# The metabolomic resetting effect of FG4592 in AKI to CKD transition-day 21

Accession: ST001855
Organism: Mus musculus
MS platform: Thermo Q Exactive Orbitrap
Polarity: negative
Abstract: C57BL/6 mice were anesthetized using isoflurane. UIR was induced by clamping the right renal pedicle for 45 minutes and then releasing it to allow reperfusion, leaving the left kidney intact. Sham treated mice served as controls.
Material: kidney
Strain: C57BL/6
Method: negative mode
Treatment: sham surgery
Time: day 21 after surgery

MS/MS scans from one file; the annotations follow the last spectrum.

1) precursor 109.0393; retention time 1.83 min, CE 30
large (over 20%)	81.0443 [C4H5N2- loss of CO], 109.0393 [C5H5N2O- precursor]
medium (5 to 20%)	66.0334 [C4H4N- loss of HNCO], 80.0364, 95.0237 [C4H3N2O- loss of CH2]
small (up to 5%)	67.0284 [C3H3N2- loss of C2H2O], 68.0124 [C3H2NO- loss of C2H3N], 82.0153, 97.0393, 107.0235
2) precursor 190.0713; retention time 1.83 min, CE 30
large (over 20%)	102.0547 [C4H8NO2- loss of C3H4O3], 112.9867 [C4HO4- loss of C3H11NO], 146.0448 [C5H8NO4- loss of C2H4O], 176.0107
medium (5 to 20%)	58.0283 [C2H4NO-], 71.0123 [C3H3O2-], 74.0233 [C2H4NO2-], 120.0442, 190.0722 [C7H12NO5- precursor]
small (up to 5%)	89.0227 [C3H5O3-]
3) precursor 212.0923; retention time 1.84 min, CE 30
large (over 20%)	140.0706 [C7H10NO2- loss of C3H4O2]
medium (5 to 20%)	71.0124 [C3H3O2-], 142.9977
small (up to 5%)	99.0069, 112.9865, 141.0736, 164.9429, 168.1017

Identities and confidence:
1 (109.0393): Tentative composition C5H5N2O-. This ion alone may not settle the call.
2 (190.0713): Composition C7H12NO5-; not identified further. Likely class: Carboxylic acids and derivatives.
3 (212.0923): Tentative composition C10H14NO4-.
